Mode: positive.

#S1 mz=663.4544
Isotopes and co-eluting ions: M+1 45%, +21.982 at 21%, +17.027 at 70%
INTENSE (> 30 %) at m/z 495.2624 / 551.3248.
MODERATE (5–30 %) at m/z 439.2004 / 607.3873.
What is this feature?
Putatively Tris(2,4-di-tert-butylphenyl)phosphate (C42H63O4P, [M+H]+): c1cc(C(C)(C)C)cc(C(C)(C)C)c1OP(=O)(Oc1ccc(C(C)(C)C)cc1C(C)(C)C)Oc1ccc(C(C)(C)C)cc1C(C)(C)C. Compound class: Organic acids and derivatives / Organic phosphoric acids and derivatives. Observed at 17.1 min. Energy setting: 27.
Assigned peaks: 607.3873 C38H56O4P+ (loss of C4H8); 551.3248 C34H48O4P+; 495.2624 C30H40O4P+; 439.2004 C26H32O4P+

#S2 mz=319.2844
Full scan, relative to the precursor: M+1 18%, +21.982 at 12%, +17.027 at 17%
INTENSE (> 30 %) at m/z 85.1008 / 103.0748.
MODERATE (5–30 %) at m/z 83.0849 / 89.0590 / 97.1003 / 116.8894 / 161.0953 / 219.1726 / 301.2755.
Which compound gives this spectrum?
C18H39O4+; most likely C18H38O4 as [M+H]+. No structure assigned. Class: Organooxygen compounds. Estimated probability 0.94. Observed at 17.1 min. Energy setting: 27.
Structure candidates for C18H38O4 [M+H]+, most likely first: 1-[2-[2-(2-methoxyethoxy)ethoxy]ethoxy]undecane, CCCCCCCCCCCOCCOCCOCCOC: 0.11; none of these: 0.89
Assigned peaks: 103.0748 C5H11O2+; 97.1003 C7H13+; 85.1008 C6H13+; 83.0849 C6H11+

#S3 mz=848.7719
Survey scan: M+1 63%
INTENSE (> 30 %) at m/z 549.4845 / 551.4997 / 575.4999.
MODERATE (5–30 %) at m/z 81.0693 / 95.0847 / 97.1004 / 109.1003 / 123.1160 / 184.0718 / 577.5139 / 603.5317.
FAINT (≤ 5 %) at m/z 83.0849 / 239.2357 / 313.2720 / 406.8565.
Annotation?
[M+NH4]+ of TG 50:2, C53H98O6 (rule-based lipid annotation). Observed at 17.1 min. Energy setting: 27.
Assigned peaks: 603.5317 C39H71O4+; 577.5139 C37H69O4+; 575.4999 C37H67O4+; 551.4997 C35H67O4+; 549.4845 C35H65O4+; 313.2720 C19H37O3+; 239.2357 C16H31O+; 123.1160 C9H15+; 109.1003 C8H13+; 97.1004 C7H13+; 95.0847 C7H11+; 83.0849 C6H11+; 81.0693 C6H9+

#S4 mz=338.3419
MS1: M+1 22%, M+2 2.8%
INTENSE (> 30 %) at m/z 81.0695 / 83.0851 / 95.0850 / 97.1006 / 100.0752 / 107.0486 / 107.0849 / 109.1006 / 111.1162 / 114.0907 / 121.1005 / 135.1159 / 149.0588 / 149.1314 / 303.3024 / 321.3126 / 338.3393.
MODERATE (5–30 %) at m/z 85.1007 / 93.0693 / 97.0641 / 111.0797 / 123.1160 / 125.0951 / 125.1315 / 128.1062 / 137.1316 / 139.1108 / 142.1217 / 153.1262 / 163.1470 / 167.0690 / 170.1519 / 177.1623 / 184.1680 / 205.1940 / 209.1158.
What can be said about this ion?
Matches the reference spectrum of FA 22:1 amide: C22H43NO, ion [M+H]+. (fatty acid amide). Observed at 17.0 min. Energy setting: 27.
Assigned peaks: 338.3393 C22H44NO+ (precursor); 321.3126 C22H41O+ (loss of NH3); 303.3024 C22H39+ (loss of H2O + NH3); 184.1680 C11H22NO+; 177.1623 C13H21+; 163.1470 C12H19+; 153.1262 C10H17O+; 149.1314 C11H17+; 142.1217 C8H16NO+; 139.1108 C9H15O+; 137.1316 C10H17+; 135.1159 C10H15+; 128.1062 C7H14NO+; 125.1315 C9H17+; 125.0951 C8H13O+; 123.1160 C9H15+; 121.1005 C9H13+; 114.0907 C6H12NO+; 111.1162 C8H15+; 111.0797 C7H11O+; 109.1006 C8H13+; 107.0849 C8H11+; 100.0752 C5H10NO+; 97.1006 C7H13+; 97.0641 C6H9O+; 95.0850 C7H11+; 93.0693 C7H9+; 85.1007 C6H13+; 83.0851 C6H11+; 81.0695 C6H9+

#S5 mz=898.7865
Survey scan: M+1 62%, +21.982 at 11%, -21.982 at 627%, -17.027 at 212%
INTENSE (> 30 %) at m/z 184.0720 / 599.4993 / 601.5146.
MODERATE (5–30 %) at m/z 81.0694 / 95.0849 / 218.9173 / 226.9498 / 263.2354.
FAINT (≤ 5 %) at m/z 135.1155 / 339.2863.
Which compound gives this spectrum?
[M+NH4]+ of TG 54:5, C57H100O6 (rule-based lipid annotation). Sum composition; the individual chains are not resolved. Observed at 17.2 min. Energy setting: 27.
Assigned peaks: 601.5146 C39H69O4+; 599.4993 C39H67O4+; 339.2863 C21H39O3+; 263.2354 C18H31O+; 135.1155 C10H15+; 95.0849 C7H11+; 81.0694 C6H9+

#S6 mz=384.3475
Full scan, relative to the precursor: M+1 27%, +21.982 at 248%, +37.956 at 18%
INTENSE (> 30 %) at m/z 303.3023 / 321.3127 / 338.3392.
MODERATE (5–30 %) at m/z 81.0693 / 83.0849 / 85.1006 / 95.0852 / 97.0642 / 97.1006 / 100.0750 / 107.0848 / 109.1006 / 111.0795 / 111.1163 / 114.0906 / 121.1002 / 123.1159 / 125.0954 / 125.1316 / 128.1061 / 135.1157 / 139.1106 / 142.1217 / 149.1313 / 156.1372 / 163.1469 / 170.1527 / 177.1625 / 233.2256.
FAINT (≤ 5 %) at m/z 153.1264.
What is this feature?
C23H46NO3+; most likely C23H45NO3 as [M+H]+. No structure assigned. Estimated probability 0.97. Observed at 17.1 min. Energy setting: 27.
Structure candidates for C23H45NO3 [M+H]+, most likely first: 23-amino-23-oxotricosanoic acid, NC(=O)CCCCCCCCCCCCCCCCCCCCCC(=O)O: 0.14; none of these: 0.86
Assigned peaks: 338.3392 C22H44NO+ (loss of CH2O2); 321.3127 C22H41O+ (loss of CH5NO2); 303.3023 C22H39+ (loss of CH7NO3); 177.1625 C13H21+; 170.1527 C10H20NO+; 163.1469 C12H19+; 156.1372 C9H18NO+; 153.1264 C10H17O+; 149.1313 C11H17+; 142.1217 C8H16NO+; 139.1106 C9H15O+; 135.1157 C10H15+; 128.1061 C7H14NO+; 125.1316 C9H17+; 125.0954 C8H13O+; 123.1159 C9H15+; 121.1002 C9H13+; 114.0906 C6H12NO+; 111.1163 C8H15+; 111.0795 C7H11O+; 109.1006 C8H13+; 107.0848 C8H11+; 100.0750 C5H10NO+; 97.1006 C7H13+; 97.0642 C6H9O+; 95.0852 C7H11+; 85.1006 C6H13+; 83.0849 C6H11+; 81.0693 C6H9+

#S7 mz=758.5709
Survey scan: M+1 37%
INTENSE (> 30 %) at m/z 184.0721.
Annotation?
phosphatidylcholine; PC 34:2; C42H80NO8P; [M+H]+. Observed at 17.0 min. Energy setting: 27.
Assigned peaks: 184.0721 C5H15NO4P+

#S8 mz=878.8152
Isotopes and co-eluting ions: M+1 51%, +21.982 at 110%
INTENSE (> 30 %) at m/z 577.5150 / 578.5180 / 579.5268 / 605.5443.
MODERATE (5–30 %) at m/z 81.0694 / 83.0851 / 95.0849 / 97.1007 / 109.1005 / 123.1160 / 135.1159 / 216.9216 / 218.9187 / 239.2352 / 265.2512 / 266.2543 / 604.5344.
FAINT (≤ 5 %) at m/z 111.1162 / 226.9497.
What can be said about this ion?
C55H108NO6+; most likely C55H104O6 as [M+NH4]+. No structure assigned. Class: Glycerolipids. Estimated probability 1.00. Observed at 17.0 min. Energy setting: 27.
Assigned peaks: 605.5443 C39H73O4+; 577.5150 C37H69O4+; 265.2512 C18H33O+; 239.2352 C16H31O+; 135.1159 C10H15+; 123.1160 C9H15+; 111.1162 C8H15+; 109.1005 C8H13+; 97.1007 C7H13+; 95.0849 C7H11+; 83.0851 C6H11+; 81.0694 C6H9+

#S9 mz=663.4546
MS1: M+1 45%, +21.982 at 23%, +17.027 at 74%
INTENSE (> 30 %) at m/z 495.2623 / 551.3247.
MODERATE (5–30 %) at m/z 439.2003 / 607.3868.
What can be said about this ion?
[M+H]+ of Tris(2,4-di-tert-butylphenyl)phosphate (C42H63O4P); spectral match. CC(C)(C)c1ccc(OP(=O)(Oc2ccc(C(C)(C)C)cc2C(C)(C)C)Oc2ccc(C(C)(C)C)cc2C(C)(C)C)c(C(C)(C)C)c1. Compound class: Organic phosphoric acids and derivatives. Observed at 17.0 min. Energy setting: 27.
Assigned peaks: 607.3868 C38H56O4P+ (loss of C4H8); 551.3247 C34H48O4P+; 495.2623 C30H40O4P+; 439.2003 C26H32O4P+

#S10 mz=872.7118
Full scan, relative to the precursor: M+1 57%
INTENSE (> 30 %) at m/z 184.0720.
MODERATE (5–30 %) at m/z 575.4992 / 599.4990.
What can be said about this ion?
phosphatidylcholine; PC 42:1; C50H98NO8P; [M+H]+. Observed at 17.0 min. Energy setting: 27.
Assigned peaks: 575.4992 C37H67O4+; 184.0720 C5H15NO4P+

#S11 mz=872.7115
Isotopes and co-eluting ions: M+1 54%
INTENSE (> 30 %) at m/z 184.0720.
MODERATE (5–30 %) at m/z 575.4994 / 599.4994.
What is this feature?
Fragments are those of a phosphatidylcholine. Mass fits PC 42:1, C50H98NO8P, as [M+H]+. Observed at 17.1 min. Energy setting: 27.
Assigned peaks: 575.4994 C37H67O4+; 184.0720 C5H15NO4P+

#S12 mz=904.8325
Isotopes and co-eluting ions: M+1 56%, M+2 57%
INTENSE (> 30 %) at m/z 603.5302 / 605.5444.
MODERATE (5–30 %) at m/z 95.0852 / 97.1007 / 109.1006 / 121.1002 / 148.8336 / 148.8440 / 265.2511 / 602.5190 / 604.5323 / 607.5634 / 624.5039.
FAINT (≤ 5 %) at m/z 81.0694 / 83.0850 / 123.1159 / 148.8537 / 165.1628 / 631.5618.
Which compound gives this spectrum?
Level 3: TG 54:2 | C57H106O6 | [M+NH4]+. Observed at 17.0 min. Energy setting: 27.
Assigned peaks: 631.5618 C41H75O4+; 607.5634 C39H75O4+; 605.5444 C39H73O4+; 603.5302 C39H71O4+; 265.2511 C18H33O+; 165.1628 C12H21+; 123.1159 C9H15+; 121.1002 C9H13+; 109.1006 C8H13+; 97.1007 C7H13+; 95.0852 C7H11+; 83.0850 C6H11+; 81.0694 C6H9+

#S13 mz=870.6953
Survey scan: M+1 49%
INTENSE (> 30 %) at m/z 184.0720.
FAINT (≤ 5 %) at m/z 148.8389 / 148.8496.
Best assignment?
phosphatidylcholine; PC 42:2; C50H96NO8P; [M+H]+. Sum composition; the individual chains are not resolved. Observed at 17.1 min. Energy setting: 27.
Assigned peaks: 184.0720 C5H15NO4P+

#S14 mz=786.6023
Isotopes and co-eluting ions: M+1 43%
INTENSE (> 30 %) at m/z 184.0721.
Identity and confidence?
The ion is C44H85NO8P+. Class: Glycerophospholipids. Estimated probability 1.00. Observed at 17.1 min. Energy setting: 27.
Assigned peaks: 184.0721 C5H15NO4P+

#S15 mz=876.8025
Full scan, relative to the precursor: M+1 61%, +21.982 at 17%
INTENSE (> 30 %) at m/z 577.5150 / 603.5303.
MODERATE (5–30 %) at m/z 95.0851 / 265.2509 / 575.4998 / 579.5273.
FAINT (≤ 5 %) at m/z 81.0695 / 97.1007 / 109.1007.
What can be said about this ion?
Lipid: TG 52:2 (C55H102O6, [M+NH4]+). Observed at 17.0 min. Energy setting: 27.
Assigned peaks: 603.5303 C39H71O4+; 577.5150 C37H69O4+; 575.4998 C37H67O4+; 265.2509 C18H33O+; 109.1007 C8H13+; 97.1007 C7H13+; 95.0851 C7H11+; 81.0695 C6H9+

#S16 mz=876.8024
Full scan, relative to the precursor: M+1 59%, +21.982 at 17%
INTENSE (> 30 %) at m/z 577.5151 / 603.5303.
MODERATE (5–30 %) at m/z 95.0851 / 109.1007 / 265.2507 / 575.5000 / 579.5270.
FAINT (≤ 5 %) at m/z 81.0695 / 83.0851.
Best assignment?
[M+NH4]+ of TG 52:2, C55H102O6 (rule-based lipid annotation). Observed at 17.1 min. Energy setting: 27.
Assigned peaks: 603.5303 C39H71O4+; 577.5151 C37H69O4+; 575.5000 C37H67O4+; 265.2507 C18H33O+; 109.1007 C8H13+; 95.0851 C7H11+; 83.0851 C6H11+; 81.0695 C6H9+

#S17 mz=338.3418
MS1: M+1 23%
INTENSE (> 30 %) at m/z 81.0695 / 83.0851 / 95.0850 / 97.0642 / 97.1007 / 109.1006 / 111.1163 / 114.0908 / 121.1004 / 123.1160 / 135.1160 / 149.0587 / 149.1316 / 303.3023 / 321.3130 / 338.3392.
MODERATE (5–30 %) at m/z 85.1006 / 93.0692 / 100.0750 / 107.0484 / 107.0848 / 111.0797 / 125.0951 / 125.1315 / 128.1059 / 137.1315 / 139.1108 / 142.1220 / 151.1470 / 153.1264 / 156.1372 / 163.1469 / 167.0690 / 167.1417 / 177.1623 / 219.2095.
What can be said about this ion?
[M+H]+ of FA 22:1 amide, C22H43NO; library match, given at the level the spectrum supports. Compound class: fatty acid amide. Observed at 17.1 min. Energy setting: 27.
Assigned peaks: 338.3392 C22H44NO+ (precursor); 321.3130 C22H41O+ (loss of NH3); 303.3023 C22H39+ (loss of H2O + NH3); 177.1623 C13H21+; 167.1417 C11H19O+; 163.1469 C12H19+; 156.1372 C9H18NO+; 153.1264 C10H17O+; 151.1470 C11H19+; 149.1316 C11H17+; 142.1220 C8H16NO+; 139.1108 C9H15O+; 137.1315 C10H17+; 135.1160 C10H15+; 128.1059 C7H14NO+; 125.1315 C9H17+; 125.0951 C8H13O+; 123.1160 C9H15+; 121.1004 C9H13+; 114.0908 C6H12NO+; 111.1163 C8H15+; 111.0797 C7H11O+; 109.1006 C8H13+; 107.0848 C8H11+; 100.0750 C5H10NO+; 97.1007 C7H13+; 97.0642 C6H9O+; 95.0850 C7H11+; 93.0692 C7H9+; 85.1006 C6H13+; 83.0851 C6H11+; 81.0695 C6H9+

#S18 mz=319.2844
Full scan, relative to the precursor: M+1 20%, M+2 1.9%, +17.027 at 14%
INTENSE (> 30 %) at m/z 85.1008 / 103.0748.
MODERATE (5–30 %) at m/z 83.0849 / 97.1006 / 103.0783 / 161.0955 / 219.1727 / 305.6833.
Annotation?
C18H39O4+; most likely C18H38O4 as [M+H]+. No structure assigned. Class: Organooxygen compounds. Estimated probability 0.94. Observed at 17.0 min. Energy setting: 27.
Structure candidates for C18H38O4 [M+H]+, most likely first: 1-[2-[2-(2-methoxyethoxy)ethoxy]ethoxy]undecane, CCCCCCCCCCCOCCOCCOCCOC: 0.11; none of these: 0.89
Assigned peaks: 103.0748 C5H11O2+; 97.1006 C7H13+; 85.1008 C6H13+; 83.0849 C6H11+

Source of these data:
Organism or sample type: Helicoverpa armigera
Mass spectrometer: Thermo Fusion Tribrid Orbitrap
Study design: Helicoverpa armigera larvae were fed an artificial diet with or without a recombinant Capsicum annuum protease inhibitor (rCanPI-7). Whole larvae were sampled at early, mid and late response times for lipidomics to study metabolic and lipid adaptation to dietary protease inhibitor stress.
Sample: medium: artificial diet; method: positive mode; time: late response (48 h); material: whole larvae; treatment: artificial diet (control)
Title: Metabolic and Lipidomic Trade-offs in Helicoverpa armigera: Dynamics Under Plant Protease Inhibitor-Induced Stress
Accession: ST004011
